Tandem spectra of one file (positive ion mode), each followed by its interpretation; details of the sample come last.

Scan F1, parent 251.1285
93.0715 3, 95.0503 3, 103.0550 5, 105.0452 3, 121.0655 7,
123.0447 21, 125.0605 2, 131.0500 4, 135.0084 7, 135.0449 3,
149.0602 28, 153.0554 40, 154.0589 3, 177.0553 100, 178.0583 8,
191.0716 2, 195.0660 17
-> Likely formula C14H18O4 ([M+H]+, ion C14H19O4+). Observed at 341 s.
Peak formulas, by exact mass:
103.0550 C8H7+ (C6H12O4 lost)
121.0655 C8H9O+ (C6H10O3 lost)
123.0447 C7H7O2+ (C7H12O2 lost)
131.0500 C9H7O+ (C5H12O3 lost)
149.0602 C9H9O2+ (C5H10O2 lost)
153.0554 C8H9O3+ (C6H10O lost)
177.0553 C10H9O3+ (C4H10O lost)
195.0660 C10H11O4+ (C4H8 lost)

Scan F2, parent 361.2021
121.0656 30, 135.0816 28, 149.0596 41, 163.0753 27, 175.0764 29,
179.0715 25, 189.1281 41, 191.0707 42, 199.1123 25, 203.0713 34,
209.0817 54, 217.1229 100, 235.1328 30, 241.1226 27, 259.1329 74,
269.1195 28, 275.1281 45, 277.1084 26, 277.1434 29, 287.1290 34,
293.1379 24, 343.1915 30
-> The ion is C21H29O5+. Observed at 329 s.
Peak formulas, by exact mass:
121.0656 C8H9O+
135.0816 C9H11O+
149.0596 C9H9O2+
163.0753 C10H11O2+ (C11H18O3 lost)
175.0764 C11H11O2+ (C10H18O3 lost)
179.0715 C10H11O3+ (C11H18O2 lost)
189.1281 C13H17O+ (C8H12O4 lost)
191.0707 C11H11O3+ (C10H18O2 lost)
199.1123 C14H15O+ (C7H14O4 lost)
203.0713 C12H11O3+ (C9H18O2 lost)
209.0817 C11H13O4+ (C10H16O lost)
217.1229 C14H17O2+ (C7H12O3 lost)
235.1328 C14H19O3+ (C7H10O2 lost)
241.1226 C16H17O2+ (C5H12O3 lost)
259.1329 C16H19O3+ (C5H10O2 lost)
275.1281 C16H19O4+ (C5H10O lost)
277.1084 C15H17O5+ (C6H12 lost)
277.1434 C16H21O4+ (C5H8O lost)
287.1290 C17H19O4+ (C4H10O lost)
343.1915 C21H27O4+ (H2O lost)

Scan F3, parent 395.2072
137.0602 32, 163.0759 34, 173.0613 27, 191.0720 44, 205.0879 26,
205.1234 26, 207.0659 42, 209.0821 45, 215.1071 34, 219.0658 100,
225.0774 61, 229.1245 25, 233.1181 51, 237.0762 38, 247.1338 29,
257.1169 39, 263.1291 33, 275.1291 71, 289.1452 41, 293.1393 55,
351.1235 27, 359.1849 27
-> Likely formula C21H30O7 ([M+H]+, ion C21H31O7+). Observed at 332 s.
Peak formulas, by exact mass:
137.0602 C8H9O2+
163.0759 C10H11O2+
173.0613 C11H9O2+
191.0720 C11H11O3+
205.0879 C12H13O3+ (C9H18O4 lost)
205.1234 C13H17O2+ (C8H14O5 lost)
207.0659 C11H11O4+ (C10H20O3 lost)
209.0821 C11H13O4+ (C10H18O3 lost)
215.1071 C14H15O2+ (C7H16O5 lost)
219.0658 C12H11O4+ (C9H20O3 lost)
225.0774 C11H13O5+ (C10H18O2 lost)
229.1245 C15H17O2+ (C6H14O5 lost)
233.1181 C14H17O3+ (C7H14O4 lost)
237.0762 C12H13O5+ (C9H18O2 lost)
247.1338 C15H19O3+ (C6H12O4 lost)
263.1291 C15H19O4+ (C6H12O3 lost)
275.1291 C16H19O4+ (C5H12O3 lost)
289.1452 C17H21O4+ (C4H10O3 lost)
293.1393 C16H21O5+ (C5H10O2 lost)

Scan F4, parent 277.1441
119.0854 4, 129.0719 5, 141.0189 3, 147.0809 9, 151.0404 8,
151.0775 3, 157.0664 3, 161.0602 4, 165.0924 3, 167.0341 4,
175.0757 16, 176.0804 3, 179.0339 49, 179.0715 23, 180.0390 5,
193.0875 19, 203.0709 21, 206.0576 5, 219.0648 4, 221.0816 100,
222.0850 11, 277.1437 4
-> Likely formula C16H20O4 ([M+H]+, ion C16H21O4+). Observed at 344 s.
Peak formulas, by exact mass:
119.0854 C9H11+ (C7H10O4 lost)
147.0809 C10H11O+ (C6H10O3 lost)
151.0404 C8H7O3+ (C8H14O lost)
175.0757 C11H11O2+ (C5H10O2 lost)
179.0339 C9H7O4+ (C7H14 lost)
179.0715 C10H11O3+ (C6H10O lost)
193.0875 C11H13O3+ (C5H8O lost)
203.0709 C12H11O3+ (C4H10O lost)
221.0816 C12H13O4+ (C4H8 lost)
277.1437 C16H21O4+ precursor

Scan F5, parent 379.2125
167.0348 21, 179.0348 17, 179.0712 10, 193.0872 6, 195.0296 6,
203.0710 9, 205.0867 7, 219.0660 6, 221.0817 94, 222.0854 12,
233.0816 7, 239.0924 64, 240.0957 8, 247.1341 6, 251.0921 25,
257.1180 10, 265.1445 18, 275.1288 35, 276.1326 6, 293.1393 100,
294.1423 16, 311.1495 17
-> Likely formula C21H30O6 ([M+H]+, ion C21H31O6+). Observed at 344 s.
Peak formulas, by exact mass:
167.0348 C8H7O4+
179.0348 C9H7O4+
179.0712 C10H11O3+
193.0872 C11H13O3+ (C10H18O3 lost)
195.0296 C9H7O5+ (C12H24O lost)
203.0710 C12H11O3+ (C9H20O3 lost)
205.0867 C12H13O3+ (C9H18O3 lost)
219.0660 C12H11O4+ (C9H20O2 lost)
221.0817 C12H13O4+ (C9H18O2 lost)
233.0816 C13H13O4+ (C8H18O2 lost)
239.0924 C12H15O5+ (C9H16O lost)
247.1341 C15H19O3+ (C6H12O3 lost)
251.0921 C13H15O5+ (C8H16O lost)
265.1445 C15H21O4+ (C6H10O2 lost)
275.1288 C16H19O4+ (C5H12O2 lost)
293.1393 C16H21O5+ (C5H10O lost)
311.1495 C16H23O6+ (C5H8 lost)

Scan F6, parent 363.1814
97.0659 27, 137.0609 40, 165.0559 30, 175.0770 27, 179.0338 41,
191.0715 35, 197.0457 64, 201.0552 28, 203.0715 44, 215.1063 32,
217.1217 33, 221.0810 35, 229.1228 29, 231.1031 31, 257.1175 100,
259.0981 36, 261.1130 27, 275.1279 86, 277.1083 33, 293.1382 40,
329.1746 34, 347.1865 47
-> The ion is C20H27O6+. Observed at 354 s.
Peak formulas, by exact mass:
97.0659 C6H9O+
137.0609 C8H9O2+
165.0559 C9H9O3+ (C11H18O3 lost)
175.0770 C11H11O2+ (C9H16O4 lost)
179.0338 C9H7O4+ (C11H20O2 lost)
191.0715 C11H11O3+ (C9H16O3 lost)
197.0457 C9H9O5+ (C11H18O lost)
201.0552 C12H9O3+ (C8H18O3 lost)
203.0715 C12H11O3+ (C8H16O3 lost)
221.0810 C12H13O4+ (C8H14O2 lost)
229.1228 C15H17O2+ (C5H10O4 lost)
231.1031 C14H15O3+ (C6H12O3 lost)
257.1175 C16H17O3+ (C4H10O3 lost)
259.0981 C15H15O4+ (C5H12O2 lost)
261.1130 C15H17O4+ (C5H10O2 lost)
275.1279 C16H19O4+ (C4H8O2 lost)
277.1083 C15H17O5+ (C5H10O lost)

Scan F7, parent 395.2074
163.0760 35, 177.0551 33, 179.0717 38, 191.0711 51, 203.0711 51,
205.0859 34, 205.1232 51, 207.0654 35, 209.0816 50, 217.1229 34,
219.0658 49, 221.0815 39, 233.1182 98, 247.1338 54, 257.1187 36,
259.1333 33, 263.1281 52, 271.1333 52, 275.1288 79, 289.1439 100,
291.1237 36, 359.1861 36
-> Likely formula C21H30O7 ([M+H]+, ion C21H31O7+). Observed at 348 s.
Peak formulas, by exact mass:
163.0760 C10H11O2+
177.0551 C10H9O3+
179.0717 C10H11O3+
191.0711 C11H11O3+
203.0711 C12H11O3+ (C9H20O4 lost)
205.0859 C12H13O3+ (C9H18O4 lost)
205.1232 C13H17O2+ (C8H14O5 lost)
207.0654 C11H11O4+ (C10H20O3 lost)
209.0816 C11H13O4+ (C10H18O3 lost)
217.1229 C14H17O2+ (C7H14O5 lost)
219.0658 C12H11O4+ (C9H20O3 lost)
221.0815 C12H13O4+ (C9H18O3 lost)
233.1182 C14H17O3+ (C7H14O4 lost)
247.1338 C15H19O3+ (C6H12O4 lost)
259.1333 C16H19O3+ (C5H12O4 lost)
263.1281 C15H19O4+ (C6H12O3 lost)
275.1288 C16H19O4+ (C5H12O3 lost)
289.1439 C17H21O4+ (C4H10O3 lost)
291.1237 C16H19O5+ (C5H12O2 lost)
359.1861 C21H27O5+ (2 H2O lost)

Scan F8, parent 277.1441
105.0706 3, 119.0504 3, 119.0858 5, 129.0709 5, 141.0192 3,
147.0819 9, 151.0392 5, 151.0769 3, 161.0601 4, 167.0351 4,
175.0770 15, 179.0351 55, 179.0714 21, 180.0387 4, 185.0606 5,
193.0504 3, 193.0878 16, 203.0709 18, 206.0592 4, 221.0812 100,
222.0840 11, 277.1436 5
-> The ion is C16H21O4+. Observed at 357 s.
Peak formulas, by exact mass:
119.0858 C9H11+ (C7H10O4 lost)
129.0709 C10H9+ (C6H12O4 lost)
147.0819 C10H11O+ (C6H10O3 lost)
151.0392 C8H7O3+ (C8H14O lost)
175.0770 C11H11O2+ (C5H10O2 lost)
179.0351 C9H7O4+ (C7H14 lost)
179.0714 C10H11O3+ (C6H10O lost)
193.0878 C11H13O3+ (C5H8O lost)
203.0709 C12H11O3+ (C4H10O lost)
221.0812 C12H13O4+ (C4H8 lost)
277.1436 C16H21O4+ precursor

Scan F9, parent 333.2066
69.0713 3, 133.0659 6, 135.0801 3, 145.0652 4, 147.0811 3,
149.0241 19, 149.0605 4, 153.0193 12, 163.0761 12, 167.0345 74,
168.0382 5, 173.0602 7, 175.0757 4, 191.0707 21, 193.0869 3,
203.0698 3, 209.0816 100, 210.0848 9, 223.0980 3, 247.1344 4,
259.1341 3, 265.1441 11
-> Likely formula C20H28O4 ([M+H]+, ion C20H29O4+). Observed at 356 s.
Peak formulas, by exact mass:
133.0659 C9H9O+
149.0241 C8H5O3+ (C12H24O lost)
149.0605 C9H9O2+ (C11H20O2 lost)
153.0193 C7H5O4+ (C13H24 lost)
163.0761 C10H11O2+ (C10H18O2 lost)
167.0345 C8H7O4+ (C12H22 lost)
173.0602 C11H9O2+ (C9H20O2 lost)
175.0757 C11H11O2+ (C9H18O2 lost)
191.0707 C11H11O3+ (C9H18O lost)
209.0816 C11H13O4+ (C9H16 lost)
265.1441 C15H21O4+ (C5H8 lost)
Chance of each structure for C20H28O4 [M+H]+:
Hulupone, CC(C)=CCC1(CC=C(C)C)C(=O)C(O)=C(C(=O)CC(C)C)C1=O 11%
CCC(C)C(=O)C1=C(O)C(=O)C(CC=C(C)C)(CC=C(C)C)C1=O 9%
something else 80%

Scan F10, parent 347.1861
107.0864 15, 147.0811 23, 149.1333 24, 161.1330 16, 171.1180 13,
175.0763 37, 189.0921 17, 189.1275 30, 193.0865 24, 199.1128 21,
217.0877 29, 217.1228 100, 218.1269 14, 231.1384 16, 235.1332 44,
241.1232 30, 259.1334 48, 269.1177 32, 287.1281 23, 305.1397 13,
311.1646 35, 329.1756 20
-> The ion is C20H27O5+. Observed at 326 s.
Peak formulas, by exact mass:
107.0864 C8H11+
147.0811 C10H11O+
149.1333 C11H17+ (C9H10O5 lost)
161.1330 C12H17+ (C8H10O5 lost)
171.1180 C13H15+ (C7H12O5 lost)
175.0763 C11H11O2+ (C9H16O3 lost)
189.0921 C12H13O2+ (C8H14O3 lost)
189.1275 C13H17O+ (C7H10O4 lost)
193.0865 C11H13O3+ (C9H14O2 lost)
199.1128 C14H15O+ (C6H12O4 lost)
217.0877 C13H13O3+ (C7H14O2 lost)
217.1228 C14H17O2+ (C6H10O3 lost)
231.1384 C15H19O2+ (C5H8O3 lost)
235.1332 C14H19O3+ (C6H8O2 lost)
241.1232 C16H17O2+ (C4H10O3 lost)
259.1334 C16H19O3+ (C4H8O2 lost)
269.1177 C17H17O3+ (C3H10O2 lost)
287.1281 C17H19O4+ (C3H8O lost)
305.1397 C17H21O5+ (C3H6 lost)
311.1646 C20H23O3+ (2 H2O lost)
329.1756 C20H25O4+ (H2O lost)

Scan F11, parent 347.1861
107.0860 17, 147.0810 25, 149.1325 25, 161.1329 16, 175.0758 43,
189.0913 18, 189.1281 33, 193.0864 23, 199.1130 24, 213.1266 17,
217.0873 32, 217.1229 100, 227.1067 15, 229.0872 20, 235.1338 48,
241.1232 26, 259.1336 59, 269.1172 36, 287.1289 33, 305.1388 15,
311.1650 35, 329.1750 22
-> The ion is C20H27O5+. Observed at 328 s.
Peak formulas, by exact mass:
107.0860 C8H11+
147.0810 C10H11O+
149.1325 C11H17+ (C9H10O5 lost)
161.1329 C12H17+ (C8H10O5 lost)
175.0758 C11H11O2+ (C9H16O3 lost)
189.0913 C12H13O2+ (C8H14O3 lost)
189.1281 C13H17O+ (C7H10O4 lost)
193.0864 C11H13O3+ (C9H14O2 lost)
199.1130 C14H15O+ (C6H12O4 lost)
217.0873 C13H13O3+ (C7H14O2 lost)
217.1229 C14H17O2+ (C6H10O3 lost)
227.1067 C15H15O2+ (C5H12O3 lost)
229.0872 C14H13O3+ (C6H14O2 lost)
235.1338 C14H19O3+ (C6H8O2 lost)
241.1232 C16H17O2+ (C4H10O3 lost)
259.1336 C16H19O3+ (C4H8O2 lost)
269.1172 C17H17O3+ (C3H10O2 lost)
287.1289 C17H19O4+ (C3H8O lost)
305.1388 C17H21O5+ (C3H6 lost)
311.1650 C20H23O3+ (2 H2O lost)
329.1750 C20H25O4+ (H2O lost)

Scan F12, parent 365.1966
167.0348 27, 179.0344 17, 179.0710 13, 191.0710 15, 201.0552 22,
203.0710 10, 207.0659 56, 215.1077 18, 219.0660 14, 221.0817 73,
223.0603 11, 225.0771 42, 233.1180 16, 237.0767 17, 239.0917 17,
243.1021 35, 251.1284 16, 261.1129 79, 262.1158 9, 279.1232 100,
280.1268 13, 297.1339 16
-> Likely formula C20H28O6 ([M+H]+, ion C20H29O6+). Observed at 323 s.
Peak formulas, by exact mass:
167.0348 C8H7O4+ (C12H22O2 lost)
179.0344 C9H7O4+ (C11H22O2 lost)
179.0710 C10H11O3+ (C10H18O3 lost)
191.0710 C11H11O3+ (C9H18O3 lost)
203.0710 C12H11O3+ (C8H18O3 lost)
207.0659 C11H11O4+ (C9H18O2 lost)
215.1077 C14H15O2+ (C6H14O4 lost)
219.0660 C12H11O4+ (C8H18O2 lost)
221.0817 C12H13O4+ (C8H16O2 lost)
223.0603 C11H11O5+ (C9H18O lost)
225.0771 C11H13O5+ (C9H16O lost)
233.1180 C14H17O3+ (C6H12O3 lost)
237.0767 C12H13O5+ (C8H16O lost)
239.0917 C12H15O5+ (C8H14O lost)
251.1284 C14H19O4+ (C6H10O2 lost)
261.1129 C15H17O4+ (C5H12O2 lost)
279.1232 C15H19O5+ (C5H10O lost)
297.1339 C15H21O6+ (C5H8 lost)
Chance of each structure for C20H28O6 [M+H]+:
CC(C)=CCC1(O)C(=O)C(C(=O)C(C)C)=C(O)C2=C1OC(C(C)(C)O)C2 36%
CC(C)=CCC1(O)C(=O)C(C(=O)C(C)C)=C(O)C2=C1OC(C)(C)C(O)C2 5%
something else 59%

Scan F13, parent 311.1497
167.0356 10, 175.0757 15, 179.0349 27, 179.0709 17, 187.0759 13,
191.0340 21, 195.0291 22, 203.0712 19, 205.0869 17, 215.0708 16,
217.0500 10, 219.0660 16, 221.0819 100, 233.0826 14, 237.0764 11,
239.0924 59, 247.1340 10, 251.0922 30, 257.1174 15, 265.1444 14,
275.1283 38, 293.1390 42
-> The ion is C16H23O6+. Observed at 344 s.
Peak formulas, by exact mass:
167.0356 C8H7O4+ (C8H16O2 lost)
175.0757 C11H11O2+ (C5H12O4 lost)
179.0349 C9H7O4+ (C7H16O2 lost)
179.0709 C10H11O3+ (C6H12O3 lost)
195.0291 C9H7O5+ (C7H16O lost)
205.0869 C12H13O3+ (C4H10O3 lost)
215.0708 C13H11O3+ (C3H12O3 lost)
221.0819 C12H13O4+ (C4H10O2 lost)
233.0826 C13H13O4+ (C3H10O2 lost)
237.0764 C12H13O5+ (C4H10O lost)
239.0924 C12H15O5+ (C4H8O lost)
247.1340 C15H19O3+ (CH2O2 + H2O lost)
251.0922 C13H15O5+ (C3H8O lost)
257.1174 C16H17O3+ (3 H2O lost)
265.1444 C15H21O4+ (CH2O2 lost)
275.1283 C16H19O4+ (2 H2O lost)
293.1390 C16H21O5+ (H2O lost)

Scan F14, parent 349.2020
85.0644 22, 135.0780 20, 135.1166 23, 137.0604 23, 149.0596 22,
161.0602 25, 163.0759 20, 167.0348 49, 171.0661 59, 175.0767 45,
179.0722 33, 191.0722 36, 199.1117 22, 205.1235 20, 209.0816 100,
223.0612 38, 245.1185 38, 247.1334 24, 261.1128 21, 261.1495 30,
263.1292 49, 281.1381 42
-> The ion is C20H29O5+. Observed at 339 s.
Peak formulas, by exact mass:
85.0644 C5H9O+
135.1166 C10H15+
137.0604 C8H9O2+
149.0596 C9H9O2+
161.0602 C10H9O2+ (C10H20O3 lost)
163.0759 C10H11O2+ (C10H18O3 lost)
167.0348 C8H7O4+ (C12H22O lost)
171.0661 C8H11O4+ (C12H18O lost)
175.0767 C11H11O2+ (C9H18O3 lost)
191.0722 C11H11O3+ (C9H18O2 lost)
199.1117 C14H15O+ (C6H14O4 lost)
205.1235 C13H17O2+ (C7H12O3 lost)
209.0816 C11H13O4+ (C9H16O lost)
223.0612 C11H11O5+ (C9H18 lost)
245.1185 C15H17O3+ (C5H12O2 lost)
247.1334 C15H19O3+ (C5H10O2 lost)
261.1128 C15H17O4+ (C5H12O lost)
261.1495 C16H21O3+ (C4H8O2 lost)
263.1292 C15H19O4+ (C5H10O lost)

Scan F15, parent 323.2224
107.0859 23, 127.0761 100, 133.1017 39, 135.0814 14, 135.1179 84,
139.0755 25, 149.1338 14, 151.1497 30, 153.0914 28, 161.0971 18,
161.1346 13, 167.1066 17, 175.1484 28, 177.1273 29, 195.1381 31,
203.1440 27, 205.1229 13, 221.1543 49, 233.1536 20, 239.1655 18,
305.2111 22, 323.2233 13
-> Likely formula C19H30O4 ([M+H]+, ion C19H31O4+). Observed at 355 s.
Peak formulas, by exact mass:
107.0859 C8H11+
127.0761 C7H11O2+ (C12H20O2 lost)
133.1017 C10H13+ (C9H18O4 lost)
135.0814 C9H11O+ (C10H20O3 lost)
135.1179 C10H15+ (C9H16O4 lost)
139.0755 C8H11O2+ (C11H20O2 lost)
149.1338 C11H17+ (C8H14O4 lost)
151.1497 C11H19+ (C8H12O4 lost)
153.0914 C9H13O2+ (C10H18O2 lost)
161.0971 C11H13O+ (C8H18O3 lost)
167.1066 C10H15O2+ (C9H16O2 lost)
175.1484 C13H19+ (C6H12O4 lost)
177.1273 C12H17O+ (C7H14O3 lost)
195.1381 C12H19O2+ (C7H12O2 lost)
203.1440 C14H19O+ (C5H12O3 lost)
205.1229 C13H17O2+ (C6H14O2 lost)
221.1543 C14H21O2+ (C5H10O2 lost)
233.1536 C15H21O2+ (C4H10O2 lost)
239.1655 C14H23O3+ (C5H8O lost)
305.2111 C19H29O3+ (H2O lost)
323.2233 C19H31O4+ precursor

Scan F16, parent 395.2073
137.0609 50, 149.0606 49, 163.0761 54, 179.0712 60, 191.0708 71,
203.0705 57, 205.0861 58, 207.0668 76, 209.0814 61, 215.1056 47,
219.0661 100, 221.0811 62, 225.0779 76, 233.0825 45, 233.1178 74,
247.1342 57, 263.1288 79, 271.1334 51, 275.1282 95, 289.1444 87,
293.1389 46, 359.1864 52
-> The ion is C21H31O7+. Observed at 350 s.
Peak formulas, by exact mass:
137.0609 C8H9O2+
149.0606 C9H9O2+
163.0761 C10H11O2+
179.0712 C10H11O3+
191.0708 C11H11O3+
203.0705 C12H11O3+ (C9H20O4 lost)
205.0861 C12H13O3+ (C9H18O4 lost)
207.0668 C11H11O4+ (C10H20O3 lost)
209.0814 C11H13O4+ (C10H18O3 lost)
219.0661 C12H11O4+ (C9H20O3 lost)
221.0811 C12H13O4+ (C9H18O3 lost)
225.0779 C11H13O5+ (C10H18O2 lost)
233.0825 C13H13O4+ (C8H18O3 lost)
233.1178 C14H17O3+ (C7H14O4 lost)
247.1342 C15H19O3+ (C6H12O4 lost)
263.1288 C15H19O4+ (C6H12O3 lost)
275.1282 C16H19O4+ (C5H12O3 lost)
289.1444 C17H21O4+ (C4H10O3 lost)
293.1389 C16H21O5+ (C5H10O2 lost)
359.1864 C21H27O5+ (2 H2O lost)

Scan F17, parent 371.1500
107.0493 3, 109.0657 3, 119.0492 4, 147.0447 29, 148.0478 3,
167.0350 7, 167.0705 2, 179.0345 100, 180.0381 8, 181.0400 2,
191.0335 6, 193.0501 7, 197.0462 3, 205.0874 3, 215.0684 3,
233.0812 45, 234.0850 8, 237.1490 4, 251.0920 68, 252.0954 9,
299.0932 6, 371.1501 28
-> Likely formula C21H22O6 ([M+H]+, ion C21H23O6+). Observed at 352 s.
Peak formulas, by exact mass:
119.0492 C8H7O+
147.0447 C9H7O2+
167.0350 C8H7O4+
179.0345 C9H7O4+ (C12H16O2 lost)
193.0501 C10H9O4+ (C11H14O2 lost)
233.0812 C13H13O4+ (C8H10O2 lost)
251.0920 C13H15O5+ (C8H8O lost)
299.0932 C17H15O5+ (C4H8O lost)
371.1501 C21H23O6+ precursor

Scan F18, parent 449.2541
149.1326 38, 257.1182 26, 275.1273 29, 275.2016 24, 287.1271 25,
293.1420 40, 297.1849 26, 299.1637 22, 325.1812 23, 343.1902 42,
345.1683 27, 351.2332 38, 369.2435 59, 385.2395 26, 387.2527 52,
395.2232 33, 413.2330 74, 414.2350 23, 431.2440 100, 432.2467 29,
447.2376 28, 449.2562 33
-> The ion is C25H37O7+. Observed at 333 s.
Peak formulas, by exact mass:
149.1326 C11H17+
257.1182 C16H17O3+ (C9H20O4 lost)
275.2016 C18H27O2+ (C7H10O5 lost)
297.1849 C20H25O2+ (C5H12O5 lost)
351.2332 C24H31O2+ (CH6O5 lost)
369.2435 C24H33O3+ (CH4O4 lost)
385.2395 C24H33O4+ (CH2O2 + H2O lost)
395.2232 C25H31O4+ (3 H2O lost)
413.2330 C25H33O5+ (2 H2O lost)
431.2440 C25H35O6+ (H2O lost)
449.2562 C25H37O7+ precursor

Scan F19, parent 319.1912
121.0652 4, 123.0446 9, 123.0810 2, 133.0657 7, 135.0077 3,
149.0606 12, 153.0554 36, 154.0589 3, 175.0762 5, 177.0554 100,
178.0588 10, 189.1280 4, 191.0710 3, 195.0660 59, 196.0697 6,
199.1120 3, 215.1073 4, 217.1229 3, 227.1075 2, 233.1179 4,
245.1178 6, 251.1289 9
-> Likely formula C19H26O4 ([M+H]+, ion C19H27O4+). Observed at 342 s.
Peak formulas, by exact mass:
121.0652 C8H9O+ (C11H18O3 lost)
123.0446 C7H7O2+ (C12H20O2 lost)
133.0657 C9H9O+ (C10H18O3 lost)
149.0606 C9H9O2+ (C10H18O2 lost)
153.0554 C8H9O3+ (C11H18O lost)
175.0762 C11H11O2+ (C8H16O2 lost)
177.0554 C10H9O3+ (C9H18O lost)
189.1280 C13H17O+ (C6H10O3 lost)
195.0660 C10H11O4+ (C9H16 lost)
215.1073 C14H15O2+ (C5H12O2 lost)
233.1179 C14H17O3+ (C5H10O lost)
245.1178 C15H17O3+ (C4H10O lost)
251.1289 C14H19O4+ (C5H8 lost)

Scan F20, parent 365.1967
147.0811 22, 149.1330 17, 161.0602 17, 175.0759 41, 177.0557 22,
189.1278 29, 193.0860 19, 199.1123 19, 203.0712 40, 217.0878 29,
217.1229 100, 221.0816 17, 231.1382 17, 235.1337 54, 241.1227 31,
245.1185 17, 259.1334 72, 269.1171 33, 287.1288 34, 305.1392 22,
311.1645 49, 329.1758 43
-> Likely formula C20H28O6 ([M+H]+, ion C20H29O6+). Observed at 328 s.
Peak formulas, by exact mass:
147.0811 C10H11O+
149.1330 C11H17+
161.0602 C10H9O2+
175.0759 C11H11O2+ (C9H18O4 lost)
177.0557 C10H9O3+ (C10H20O3 lost)
189.1278 C13H17O+ (C7H12O5 lost)
193.0860 C11H13O3+ (C9H16O3 lost)
199.1123 C14H15O+ (C6H14O5 lost)
203.0712 C12H11O3+ (C8H18O3 lost)
217.0878 C13H13O3+ (C7H16O3 lost)
217.1229 C14H17O2+ (C6H12O4 lost)
221.0816 C12H13O4+ (C8H16O2 lost)
231.1382 C15H19O2+ (C5H10O4 lost)
235.1337 C14H19O3+ (C6H10O3 lost)
245.1185 C15H17O3+ (C5H12O3 lost)
259.1334 C16H19O3+ (C4H10O3 lost)
269.1171 C17H17O3+ (C3H12O3 lost)
287.1288 C17H19O4+ (C3H10O2 lost)
305.1392 C17H21O5+ (C3H8O lost)
311.1645 C20H23O3+ (3 H2O lost)
329.1758 C20H25O4+ (2 H2O lost)
Chance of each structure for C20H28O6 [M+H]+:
CC(C)C(=O)C1=C(O)C2(O)C(=O)CC3C(C)(C)C(C(C)(C)O)CC32C1=O 19%
something else 81%

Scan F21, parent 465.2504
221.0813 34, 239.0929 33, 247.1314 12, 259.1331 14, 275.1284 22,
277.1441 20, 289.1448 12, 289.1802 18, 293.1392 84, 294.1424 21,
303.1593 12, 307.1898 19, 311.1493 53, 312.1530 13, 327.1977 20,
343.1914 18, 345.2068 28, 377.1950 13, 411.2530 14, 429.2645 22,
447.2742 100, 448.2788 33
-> Unknown. Observed at 325 s.

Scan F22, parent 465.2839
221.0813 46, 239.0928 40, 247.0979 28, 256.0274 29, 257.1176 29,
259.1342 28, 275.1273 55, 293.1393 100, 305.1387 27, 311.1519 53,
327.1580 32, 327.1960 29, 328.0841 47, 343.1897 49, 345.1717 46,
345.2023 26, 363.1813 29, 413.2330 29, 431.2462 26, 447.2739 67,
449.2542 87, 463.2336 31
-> Unknown. Observed at 327 s.

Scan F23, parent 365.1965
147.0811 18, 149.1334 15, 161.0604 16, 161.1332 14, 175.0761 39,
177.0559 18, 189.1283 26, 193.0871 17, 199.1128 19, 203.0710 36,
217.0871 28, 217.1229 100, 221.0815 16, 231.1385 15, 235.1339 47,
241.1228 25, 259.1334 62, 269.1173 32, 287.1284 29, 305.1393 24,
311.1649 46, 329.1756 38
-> Likely formula C20H28O6 ([M+H]+, ion C20H29O6+). Observed at 326 s.
Peak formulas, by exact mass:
147.0811 C10H11O+
149.1334 C11H17+
161.0604 C10H9O2+
161.1332 C12H17+
175.0761 C11H11O2+ (C9H18O4 lost)
177.0559 C10H9O3+ (C10H20O3 lost)
189.1283 C13H17O+ (C7H12O5 lost)
193.0871 C11H13O3+ (C9H16O3 lost)
199.1128 C14H15O+ (C6H14O5 lost)
203.0710 C12H11O3+ (C8H18O3 lost)
217.0871 C13H13O3+ (C7H16O3 lost)
217.1229 C14H17O2+ (C6H12O4 lost)
221.0815 C12H13O4+ (C8H16O2 lost)
231.1385 C15H19O2+ (C5H10O4 lost)
235.1339 C14H19O3+ (C6H10O3 lost)
259.1334 C16H19O3+ (C4H10O3 lost)
269.1173 C17H17O3+ (C3H12O3 lost)
287.1284 C17H19O4+ (C3H10O2 lost)
305.1393 C17H21O5+ (C3H8O lost)
311.1649 C20H23O3+ (3 H2O lost)
329.1756 C20H25O4+ (2 H2O lost)
Chance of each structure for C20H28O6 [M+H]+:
CC(C)C(=O)C1=C(O)C2(O)C(=O)CC3C(C)(C)C(C(C)(C)O)CC32C1=O 19%
something else 81%

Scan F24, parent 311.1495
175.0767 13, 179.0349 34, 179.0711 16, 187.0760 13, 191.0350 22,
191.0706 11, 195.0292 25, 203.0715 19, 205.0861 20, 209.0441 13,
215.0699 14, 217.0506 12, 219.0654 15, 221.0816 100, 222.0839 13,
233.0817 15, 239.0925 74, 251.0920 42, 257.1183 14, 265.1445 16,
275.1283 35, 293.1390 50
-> The ion is C16H23O6+. Observed at 357 s.
Peak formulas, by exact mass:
175.0767 C11H11O2+ (C5H12O4 lost)
179.0349 C9H7O4+ (C7H16O2 lost)
179.0711 C10H11O3+ (C6H12O3 lost)
191.0706 C11H11O3+ (C5H12O3 lost)
195.0292 C9H7O5+ (C7H16O lost)
205.0861 C12H13O3+ (C4H10O3 lost)
221.0816 C12H13O4+ (C4H10O2 lost)
233.0817 C13H13O4+ (C3H10O2 lost)
239.0925 C12H15O5+ (C4H8O lost)
251.0920 C13H15O5+ (C3H8O lost)
257.1183 C16H17O3+ (3 H2O lost)
265.1445 C15H21O4+ (CH2O2 lost)
275.1283 C16H19O4+ (2 H2O lost)
293.1390 C16H21O5+ (H2O lost)

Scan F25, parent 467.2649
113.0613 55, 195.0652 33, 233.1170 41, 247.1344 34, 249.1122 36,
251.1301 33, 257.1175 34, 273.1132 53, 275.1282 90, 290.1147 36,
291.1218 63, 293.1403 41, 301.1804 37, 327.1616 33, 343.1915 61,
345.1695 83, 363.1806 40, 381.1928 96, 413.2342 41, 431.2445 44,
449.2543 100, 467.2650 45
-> Likely formula C25H38O8 ([M+H]+, ion C25H39O8+). Observed at 331 s.
Peak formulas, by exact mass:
195.0652 C10H11O4+
247.1344 C15H19O3+
249.1122 C14H17O4+
251.1301 C14H19O4+
275.1282 C16H19O4+ (C9H20O4 lost)
293.1403 C16H21O5+ (C9H18O3 lost)
301.1804 C19H25O3+ (C6H14O5 lost)
363.1806 C20H27O6+ (C5H12O2 lost)
381.1928 C20H29O7+ (C5H10O lost)
413.2342 C25H33O5+ (3 H2O lost)
431.2445 C25H35O6+ (2 H2O lost)
449.2543 C25H37O7+ (H2O lost)
467.2650 C25H39O8+ precursor

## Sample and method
Source given for the study: food fermentation metagenome
Acquired on: maXis
Preparation in this study: Standard ethanol extraction; C18 reversed-phase UHPLC, Bruker maXis Impact, positive polarity data-dependent LC-MS/MS.
Method: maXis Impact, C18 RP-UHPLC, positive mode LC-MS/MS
Material: Grain_mixtures_zoo_foods_other_plant
Extract: ethanol
Food description: Styrian Golding hops pellet
Dose: 10 uL injection
Data set: GFOP - Food - Plate4 fermented
